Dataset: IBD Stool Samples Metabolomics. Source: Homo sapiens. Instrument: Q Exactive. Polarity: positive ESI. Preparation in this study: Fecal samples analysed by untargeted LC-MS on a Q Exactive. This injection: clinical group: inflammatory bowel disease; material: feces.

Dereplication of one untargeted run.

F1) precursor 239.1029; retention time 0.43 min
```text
• x=84.081 y=7 <C5H10N+>
• x=120.081 y=6 <C8H10N+ phenylalanine immonium>
• x=123.044 y=7 <C7H7O2+>
• x=136.076 y=100 <C8H10NO+ tyrosine immonium>
• x=137.079 y=9
• x=165.055 y=49 <C9H9O3+ (C2H6N2O lost)>
• x=182.082 y=66 <C9H12NO3+ (C2H3NO lost)>
• x=183.085 y=7
• x=193.098 y=40 <C10H13N2O2+ (CH2O2 lost)>
• x=239.103 y=10 <C11H15N2O4+ precursor>
```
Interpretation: Putatively Gly-Tyr (C11H14N2O4, [M+H]+): NCC(=O)NC(Cc1ccc(O)cc1)C(=O)O. Compound class: Carboxylic acids and derivatives.

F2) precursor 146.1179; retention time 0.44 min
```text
• x=60.081 y=37 <C3H10N+ (C4H6O2 lost)>
• x=72.081 y=33 <C4H10N+ (C3H6O2 lost)>
• x=84.045 y=73 <C4H6NO+ (C3H10O lost)>
• x=84.081 y=85 <C5H10N+ (C2H6O2 lost)>
• x=86.097 y=31 <C5H12N+ (C2H4O2 lost)>
• x=87.044 y=72 <C4H7O2+ (C3H9N lost)>
• x=128.107 y=31 <C7H14NO+ (H2O lost)>
• x=130.050 y=32
• x=130.087 y=36 <C6H12NO2+ (CH4 lost)>
• x=146.118 y=100 <C7H16NO2+ precursor>
```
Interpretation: Ion formula C7H16NO2+; adduct and structure open. Estimated probability 1.00.

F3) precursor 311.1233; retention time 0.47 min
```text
• x=70.065 y=16
• x=84.045 y=50 <C4H6NO+>
• x=84.081 y=18 <C5H10N+>
• x=120.081 y=34 <C8H10N+>
• x=136.076 y=100 <C8H10NO+>
• x=165.055 y=41 <C9H9O3+>
• x=166.086 y=22 <C9H12NO2+>
• x=182.082 y=72 <C9H12NO3+>
• x=247.108 y=62 <C13H15N2O3+ (CH2O2 + H2O lost)>
• x=293.113 y=31
```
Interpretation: Formula C14H18N2O6, ion [M+H]+. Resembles alpha-Glutamyl-Tyrosine (NC(CCC(=O)O)C(=O)NC(Cc1ccc(O)cc1)C(=O)O) but not peak for peak; possibly an isomer.

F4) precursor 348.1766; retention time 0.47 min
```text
• x=72.081 y=46 <C4H10N+>
• x=74.060 y=35 <C3H8NO+>
• x=86.097 y=75 <C5H12N+>
• x=118.086 y=23 <C5H12NO2+>
• x=150.092 y=57 <C9H12NO+>
• x=173.129 y=47 <C8H17N2O2+>
• x=186.113 y=35 <C9H16NO3+>
• x=187.145 y=100 <C9H19N2O2+>
• x=215.139 y=23 <C10H19N2O3+>
• x=295.165 y=94
```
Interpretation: Ion C14H26N3O7+, likely [M+H]+ of C14H25N3O7; structure open. Likely class: Polypeptides. Estimated probability 0.99.

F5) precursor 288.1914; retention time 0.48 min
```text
• x=70.065 y=21 <C4H8N+>
• x=72.081 y=100 <C4H10N+>
• x=84.081 y=15 <C5H10N+>
• x=86.097 y=68 <C5H12N+>
• x=143.118 y=49 <C7H15N2O+>
• x=171.149 y=56 <C9H19N2O+>
• x=173.129 y=31 <C8H17N2O2+>
• x=185.165 y=16 <C10H21N2O+>
• x=187.145 y=30 <C9H19N2O2+>
• x=199.145 y=20 <C10H19N2O2+ (C3H7NO2 lost)>
```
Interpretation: Ion C13H26N3O4+, likely [M+H]+ of C13H25N3O4; structure open. Estimated probability 0.99.

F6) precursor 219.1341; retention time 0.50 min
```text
• x=60.045 y=99 <C2H6NO+>
• x=72.081 y=8 <C4H10N+>
• x=86.097 y=100 <C5H12N+>
• x=87.055 y=10 <C3H7N2O+>
• x=122.058 y=9
• x=128.107 y=10 <C7H14NO+ (C2H5NO3 lost)>
• x=132.102 y=100 <C6H14NO2+ (C3H5NO2 lost)>
• x=173.129 y=92 <C8H17N2O2+ (CH2O2 lost)>
• x=201.124 y=8 <C9H17N2O3+ (H2O lost)>
• x=219.134 y=20 <C9H19N2O4+ precursor>
```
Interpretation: Neutral formula C9H18N2O4 ([M+H]+); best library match Serylleucine, SMILES CC(C)CC(NC(=O)C(N)CO)C(=O)O. The spectrum does not separate it from Ser-Ile (CCC(C)C(NC(=O)C(N)CO)C(=O)O). (Carboxylic acids and derivatives)

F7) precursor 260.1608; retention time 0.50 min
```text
• x=83.061 y=43 <C4H7N2+>
• x=84.045 y=40 <C4H6NO+>
• x=86.097 y=72 <C5H12N+>
• x=129.066 y=23 <C5H9N2O2+>
• x=132.102 y=31 <C6H14NO2+>
• x=143.118 y=13 <C7H15N2O+>
• x=196.145 y=24 <C10H18N3O+ (CH2O2 + H2O lost)>
• x=197.129 y=72 <C10H17N2O2+ (CH5NO2 lost)>
• x=242.150 y=100 <C11H20N3O3+ (H2O lost)>
• x=243.134 y=39 <C11H19N2O4+ (NH3 lost)>
```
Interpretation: Ion C11H22N3O4+, likely [M+H]+ of C11H21N3O4; structure open. Likely class: Carboxylic acids and derivatives. Estimated probability 1.00.
Ranked candidates for C11H21N3O4 [M+H]+: Gln-Ile, CCC(C)C(NC(=O)C(N)CCC(N)=O)C(=O)O, p=10%; Gln-Leu, CC(C)CC(NC(=O)C(N)CCC(N)=O)C(=O)O, p=6%; something else, p=84%

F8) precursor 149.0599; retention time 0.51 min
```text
• x=56.050 y=5
• x=79.054 y=39 <C6H7+ (C3H2O2 lost)>
• x=84.045 y=13
• x=93.070 y=8 <C7H9+ (C2O2 lost)>
• x=102.055 y=6
• x=103.054 y=100 <C8H7+ (CH2O2 lost)>
• x=104.053 y=6
• x=104.058 y=9
• x=107.049 y=50 <C7H7O+ (C2H2O lost)>
• x=131.049 y=11 <C9H7O+ (H2O lost)>
```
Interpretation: Ion C9H9O2+, likely [M+H]+ of C9H8O2; structure open. Estimated probability 0.99.

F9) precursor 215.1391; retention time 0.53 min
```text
• x=70.065 y=11 <C4H8N+ pyrrolinium (proline/pyrrolidine immonium)>
• x=72.081 y=56 <C4H10N+ valine immonium>
• x=116.071 y=100 <C5H10NO2+ (C5H9NO lost)>
• x=117.074 y=5
• x=215.139 y=10 <C10H19N2O3+ precursor>
```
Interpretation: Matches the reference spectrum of Valylproline. Formula C10H18N2O3, ion [M+H]+, structure C1CC(C(=O)O)N(C(=O)C(N)C(C)C)C1. Possibly an in-source product of F4.

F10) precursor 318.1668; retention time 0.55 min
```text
• x=72.081 y=11 <C4H10N+>
• x=86.097 y=100 <C5H12N+>
• x=130.050 y=11 <C5H8NO3+>
• x=143.118 y=79 <C7H15N2O+>
• x=148.061 y=44 <C5H10NO4+>
• x=171.113 y=14 <C8H15N2O2+>
• x=173.129 y=31 <C8H17N2O2+>
• x=183.113 y=11 <C9H15N2O2+>
• x=200.140 y=28 <C9H18N3O2+>
• x=201.124 y=21 <C9H17N2O3+>
```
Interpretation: Ion C13H24N3O6+, likely [M+H]+ of C13H23N3O6; structure open. Estimated probability 0.97.

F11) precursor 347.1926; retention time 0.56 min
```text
• x=72.081 y=31 <C4H10N+>
• x=86.097 y=100 <C5H12N+>
• x=150.092 y=46 <C9H12NO+>
• x=173.129 y=27 <C8H17N2O2+>
• x=186.113 y=63 <C9H16NO3+>
• x=200.140 y=33 <C9H18N3O2+>
• x=201.124 y=42 <C9H17N2O3+>
• x=293.150 y=50
• x=295.166 y=37
• x=311.160 y=35
```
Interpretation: Ion C14H27N4O6+, likely [M+H]+ of C14H26N4O6; structure open. Likely class: Polypeptides. Estimated probability 0.98.

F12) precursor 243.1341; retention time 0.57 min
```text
• x=69.070 y=6 <C5H9+>
• x=72.081 y=9 <C4H10N+>
• x=84.045 y=70 <C4H6NO+>
• x=86.097 y=100 <C5H12N+>
• x=127.050 y=7
• x=129.066 y=35 <C5H9N2O2+>
• x=132.102 y=49 <C6H14NO2+>
• x=197.129 y=88 <C10H17N2O2+ (CH2O2 lost)>
• x=198.133 y=10
• x=243.134 y=14 <C11H19N2O4+ precursor>
```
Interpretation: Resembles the [M+H]+ spectrum of Pyroglutamylvaline (CC(C)C(NC(=O)C1CCC(=O)N1)C(=O)O, m/z 229.1183); the precursor differs by +CH2. That gives C11H18N2O4 ([M+H]+). Reads as one more CH2 (methylated form or homolog). Treat the relationship as a lead only. Possibly an in-source product of F7.

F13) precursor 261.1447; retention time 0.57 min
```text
• x=84.045 y=48 <C4H6NO+>
• x=86.097 y=65 <C5H12N+>
• x=102.055 y=10 <C4H8NO2+>
• x=129.066 y=29 <C5H9N2O2+>
• x=132.102 y=45 <C6H14NO2+>
• x=143.118 y=11 <C7H15N2O+>
• x=197.129 y=100 <C10H17N2O2+ (CH2O2 + H2O lost)>
• x=198.132 y=12
• x=242.150 y=10
• x=243.134 y=45 <C11H19N2O4+ (H2O lost)>
```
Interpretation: Ion formula C11H21N2O5+; adduct and structure open. Likely class: Carboxylic acids and derivatives. Estimated probability 1.00.

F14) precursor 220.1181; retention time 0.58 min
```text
• x=72.045 y=9 <C3H6NO+>
• x=85.065 y=7 <C5H9O+>
• x=90.055 y=100 <C3H8NO2+>
• x=98.024 y=8 <C4H4NO2+>
• x=103.075 y=7 <C5H11O2+>
• x=116.034 y=15 <C4H6NO3+>
• x=124.076 y=11 <C7H10NO+ (C2H8O4 lost)>
• x=184.097 y=23 <C9H14NO3+ (2 H2O lost)>
• x=202.108 y=32 <C9H16NO4+ (H2O lost)>
• x=220.118 y=34 <C9H18NO5+ precursor>
```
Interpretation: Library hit: pantothenic acid; C9H17NO5; [M+H]+; C(O)C(C)(C)C(O)C(=O)NCCC(=O)O. Class: Organooxygen compounds.

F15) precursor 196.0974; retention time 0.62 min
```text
• x=89.060 y=6
• x=96.044 y=13
• x=119.049 y=18 <C8H7O+ (C2H7NO2 lost)>
• x=134.097 y=7
• x=136.076 y=100 <C8H10NO+ (C2H4O2 lost)>
• x=137.060 y=46 <C8H9O2+ (C2H5NO lost)>
• x=137.079 y=8
• x=147.044 y=13 <C9H7O2+ (CH7NO lost)>
• x=179.071 y=23 <C10H11O3+ (NH3 lost)>
• x=196.097 y=32 <C10H14NO3+ precursor>
```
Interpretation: Level 3: C10H13NO3 | [M+H]+ | Tyrosine methyl ester or isomer | COC(=O)C(N)Cc1ccc(O)cc1

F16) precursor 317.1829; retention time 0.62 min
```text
• x=70.065 y=33 <C4H8N+>
• x=72.081 y=16 <C4H10N+>
• x=84.081 y=15 <C5H10N+>
• x=86.097 y=99 <C5H12N+>
• x=141.066 y=25 <C6H9N2O2+>
• x=143.118 y=14 <C7H15N2O+>
• x=145.086 y=38 <C7H13O3+>
• x=158.093 y=59 <C6H12N3O2+>
• x=186.088 y=34 <C7H12N3O3+>
• x=201.124 y=100 <C9H17N2O3+>
```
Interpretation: Ion C13H25N4O5+, likely [M+H]+ of C13H24N4O5; structure open. Estimated probability 0.90.

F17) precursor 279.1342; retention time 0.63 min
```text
• x=70.065 y=14 <C4H8N+ pyrrolinium (proline/pyrrolidine immonium)>
• x=72.081 y=7 <C4H10N+>
• x=114.055 y=4 <C5H8NO2+>
• x=116.071 y=92 <C5H10NO2+>
• x=117.074 y=5
• x=119.049 y=6 <C8H7O+>
• x=136.076 y=100 <C8H10NO+ tyrosine immonium>
• x=137.079 y=8
• x=147.044 y=4 <C9H7O2+>
• x=279.134 y=15 <C14H19N2O4+ precursor>
```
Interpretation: C14H18N2O4, seen as [M+H]+. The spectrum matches tyrosyl-proline, NC(Cc1ccc(O)cc1)C(=O)N1CCCC1C(=O)O (MSI level 2). Class: Organic acids and derivatives > Carboxylic acids and derivatives.

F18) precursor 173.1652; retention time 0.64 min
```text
• x=57.070 y=6 <C4H9+>
• x=72.081 y=44 <C4H10N+>
• x=85.065 y=8 <C5H9O+ (C4H12N2 lost)>
• x=86.097 y=11 <C5H12N+ (C4H9NO lost)>
• x=87.044 y=3
• x=100.112 y=3
• x=114.092 y=6 <C6H12NO+ (C3H9N lost)>
• x=156.138 y=100 <C9H18NO+ (NH3 lost)>
• x=157.142 y=10
• x=173.165 y=29 <C9H21N2O+ precursor>
```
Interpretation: Ion C9H21N2O+, likely [M+H]+ of C9H20N2O; structure open. Estimated probability 0.97.

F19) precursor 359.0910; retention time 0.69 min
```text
• x=70.065 y=22 <C4H8N+>
• x=72.081 y=25 <C4H10N+>
• x=84.081 y=13 <C5H10N+>
• x=86.097 y=32 <C5H12N+>
• x=116.071 y=100 <C5H10NO2+>
• x=129.103 y=16 <C6H13N2O+>
• x=136.076 y=15 <C8H10NO+>
• x=185.165 y=24
• x=213.160 y=10
• x=216.033 y=11 <C8H10NO4S+>
```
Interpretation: Ion C14H19N2O7S+, likely [M+H]+ of C14H18N2O7S; structure open. Likely class: Carboxylic acids and derivatives. Estimated probability 0.97.
Ranked candidates for C14H18N2O7S [M+H]+: NC(Cc1ccc(OS(=O)(=O)O)cc1)C(=O)N1CCCC1C(=O)O (in silico), p=21%; something else, p=79%

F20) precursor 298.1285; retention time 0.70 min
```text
• x=70.065 y=52 <C4H8N+>
• x=84.081 y=19 <C5H10N+>
• x=86.097 y=17 <C5H12N+>
• x=120.081 y=47 <C8H10N+>
• x=131.058 y=21
• x=132.081 y=20 <C9H10N+>
• x=187.108 y=38
• x=234.113 y=79 <C13H16NO3+ (CH2O2 + H2O lost)>
• x=262.108 y=42 <C14H16NO4+ (2 H2O lost)>
• x=280.118 y=100 <C14H18NO5+ (H2O lost)>
```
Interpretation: Ion C14H20NO6+, likely [M+H]+ of C14H19NO6; structure open. Estimated probability 0.96.
Ranked candidates for C14H19NO6 [M+H]+: O=C(O)C(Cc1ccccc1)NCC1(O)OCC(O)C1O, p=25%; O=C(O)C(Cc1ccccc1)NCC(=O)C(O)C(O)CO, p=9%; something else, p=66%

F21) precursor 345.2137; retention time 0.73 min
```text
• x=70.065 y=33 <C4H8N+>
• x=72.081 y=100 <C4H10N+>
• x=84.081 y=21 <C5H10N+>
• x=86.097 y=71 <C5H12N+>
• x=118.086 y=72 <C5H12NO2+>
• x=182.129 y=57 <C9H16N3O+>
• x=183.113 y=49 <C9H15N2O2+>
• x=185.165 y=20 <C10H21N2O+>
• x=200.140 y=21 <C9H18N3O2+>
• x=327.203 y=27 <C15H27N4O4+ (H2O lost)>
```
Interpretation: Ion C15H29N4O5+, likely [M+H]+ of C15H28N4O5; structure open. Estimated probability 0.98.

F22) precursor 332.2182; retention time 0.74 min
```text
• x=72.081 y=75 <C4H10N+>
• x=84.081 y=10 <C5H10N+>
• x=86.097 y=100 <C5H12N+>
• x=130.050 y=9 <C5H8NO3+>
• x=185.165 y=60 <C10H21N2O+>
• x=186.124 y=32 <C8H16N3O2+>
• x=199.181 y=8 <C11H23N2O+>
• x=213.160 y=19 <C11H21N2O2+>
• x=214.119 y=7 <C9H16N3O3+>
• x=215.139 y=9 <C10H19N2O3+>
```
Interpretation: Ion C15H30N3O5+, likely [M+H]+ of C15H29N3O5; structure open. Estimated probability 0.96.
Ranked candidates for C15H29N3O5 [M+H]+: Leu-Val-Thr, CC(C)CC(N)C(=O)NC(C(=O)NC(C(=O)O)C(C)O)C(C)C, p=9%; Ile-Val-Thr, CCC(C)C(N)C(=O)NC(C(=O)NC(C(=O)O)C(C)O)C(C)C, p=3%; something else, p=88%

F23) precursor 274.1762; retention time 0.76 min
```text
• x=72.081 y=39 <C4H10N+>
• x=86.097 y=7 <C5H12N+>
• x=114.092 y=6 <C6H12NO+>
• x=116.071 y=3
• x=118.086 y=11 <C5H12NO2+>
• x=129.102 y=100 <C6H13N2O+>
• x=130.106 y=8
• x=157.097 y=22 <C7H13N2O2+>
• x=161.092 y=4 <C6H13N2O3+>
```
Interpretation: Ion C12H24N3O4+, likely [M+H]+ of C12H23N3O4; structure open. Estimated probability 0.99.
Ranked candidates for C12H23N3O4 [M+H]+: Gly-Val-Val, CC(C)C(NC(=O)C(NC(=O)CN)C(C)C)C(=O)O, p=45%; Val-Gly-Val, CC(C)C(N)C(=O)NCC(=O)NC(C(=O)O)C(C)C, p=5%; something else, p=50%

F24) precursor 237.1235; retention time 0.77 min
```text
• x=84.081 y=21 <C5H10N+>
• x=120.081 y=24 <C8H10N+>
• x=132.048 y=20
• x=146.097 y=18 <C10H12N+ (C2H5NO3 lost)>
• x=148.112 y=100 <C10H14N+ (C2H3NO3 lost)>
• x=158.097 y=21 <C11H12N+ (CH5NO3 lost)>
• x=175.123 y=96 <C11H15N2+ (CH2O3 lost)>
• x=192.066 y=63 <C10H10NO3+ (C2H7N lost)>
• x=192.102 y=35 <C11H14NO2+ (CH3NO lost)>
• x=237.123 y=27 <C12H17N2O3+ precursor>
```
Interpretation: Ion formula C12H17N2O3+; adduct and structure open. Estimated probability 0.98.
Ranked candidates for C12H18N2O4 [M+H-H2O]+: pyrraline, NC(CCCCn1c(C=O)ccc1CO)C(=O)O, p=15%; something else, p=85%

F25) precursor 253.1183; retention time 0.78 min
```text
• x=60.045 y=60 <C2H6NO+>
• x=120.081 y=73 <C8H10N+>
• x=140.069 y=12
• x=148.112 y=29
• x=166.087 y=100 <C9H12NO2+ (C3H5NO2 lost)>
• x=175.123 y=28
• x=195.113 y=17 <C10H15N2O2+ (C2H2O2 lost)>
• x=207.113 y=22 <C11H15N2O2+ (CH2O2 lost)>
• x=236.092 y=14
• x=253.118 y=16 <C12H17N2O4+ precursor>
```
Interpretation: Formula C12H16N2O4, ion [M+H]+. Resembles Ser-phe (NC(CO)C(=O)NC(Cc1ccccc1)C(=O)O) but not peak for peak; possibly an isomer.

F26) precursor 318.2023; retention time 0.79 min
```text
• x=72.081 y=24 <C4H10N+>
• x=86.097 y=41 <C5H12N+>
• x=101.071 y=11 <C4H9N2O+>
• x=129.103 y=19 <C6H13N2O+>
• x=132.102 y=22 <C6H14NO2+>
• x=141.066 y=16 <C6H9N2O2+>
• x=159.077 y=35 <C6H11N2O3+>
• x=173.129 y=100 <C8H17N2O2+>
• x=187.072 y=12 <C7H11N2O4+>
• x=201.124 y=28 <C9H17N2O3+>
```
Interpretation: Ion C14H28N3O5+, likely [M+H]+ of C14H27N3O5; structure open. Likely class: Polypeptides. Estimated probability 0.98.
Ranked candidates for C14H27N3O5 [M+H]+: Thr-Val-Val, CC(C)C(NC(=O)C(NC(=O)C(N)C(C)O)C(C)C)C(=O)O, p=16%; Ser-Leu-Val, CC(C)CC(NC(=O)C(N)CO)C(=O)NC(C(=O)O)C(C)C, p=3%; something else, p=81%

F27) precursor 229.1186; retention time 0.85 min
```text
• x=70.065 y=18 <C4H8N+>
• x=72.081 y=61 <C4H10N+>
• x=86.096 y=100 <C5H12N+>
• x=87.100 y=3
• x=116.071 y=92 <C5H10NO2+>
• x=117.074 y=5
• x=132.102 y=5 <C6H14NO2+ (C4H3NO2 lost)>
• x=183.113 y=5 <C9H15N2O2+ (CH2O2 lost)>
• x=185.165 y=3
```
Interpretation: Ion C10H17N2O4+, likely [M+H]+ of C10H16N2O4; structure open. Likely class: Carboxylic acids and derivatives. Estimated probability 0.89.
Ranked candidates for C10H16N2O4 [M+H]+: Pyroglutamylvaline, CC(C)C(NC(=O)C1CCC(=O)N1)C(=O)O, p=24%; Hydroxyprolyl-Proline, O=C(O)C1CCCN1C(=O)C1CC(O)CN1, p=3%; CC(C)C(N)C(=O)N1C(=O)CCC1C(=O)O, p=3%; something else, p=70%

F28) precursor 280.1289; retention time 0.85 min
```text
• x=87.055 y=42 <C3H7N2O+>
• x=120.081 y=92 <C8H10N+ phenylalanine immonium>
• x=136.076 y=26
• x=166.086 y=33 <C9H12NO2+>
• x=175.087 y=57 <C10H11N2O+>
• x=177.103 y=35 <C10H13N2O+>
• x=200.071 y=100 <C12H10NO2+ (CH8N2O2 lost)>
• x=221.092 y=50 <C11H13N2O3+ (C2H5NO lost)>
• x=246.076 y=69
• x=263.103 y=23 <C13H15N2O4+ (NH3 lost)>
```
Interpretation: C13H17N3O4, seen as [M+H]+. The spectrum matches asparaginyl-phenylalanine, NC(=O)CC(N)C(=O)NC(Cc1ccccc1)C(=O)O (MSI level 2).

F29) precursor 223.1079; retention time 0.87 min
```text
• x=120.081 y=100 <C8H10N+ phenylalanine immonium>
• x=121.084 y=8
• x=166.086 y=61 <C9H12NO2+ (C2H3NO lost)>
• x=167.090 y=6
• x=177.103 y=21 <C10H13N2O+ (CH2O2 lost)>
• x=223.108 y=3 <C11H15N2O3+ precursor>
```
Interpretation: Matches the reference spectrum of Glycyl-L-phenylalanine. Formula C11H14N2O3, ion [M+H]+, structure NCC(=O)NC(Cc1ccccc1)C(=O)O. Belongs to Carboxylic acids and derivatives.

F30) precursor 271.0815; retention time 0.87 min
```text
• x=127.039 y=29 <C6H7O3+>
• x=151.039 y=35 <C8H7O3+>
• x=165.055 y=100 <C9H9O3+>
• x=179.071 y=34 <C10H11O3+ (C2H4O4 lost)>
• x=183.066 y=53 <C9H11O4+ (C3H4O3 lost)>
• x=193.050 y=36 <C10H9O4+ (C2H6O3 lost)>
• x=207.066 y=41 <C11H11O4+ (CH2O2 + H2O lost)>
• x=225.076 y=57 <C11H13O5+ (CH2O2 lost)>
• x=235.060 y=49 <C12H11O5+ (2 H2O lost)>
• x=253.071 y=43 <C12H13O6+ (H2O lost)>
```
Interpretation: Ion C12H15O7+, likely [M+H]+ of C12H14O7; structure open. Estimated probability 0.89.
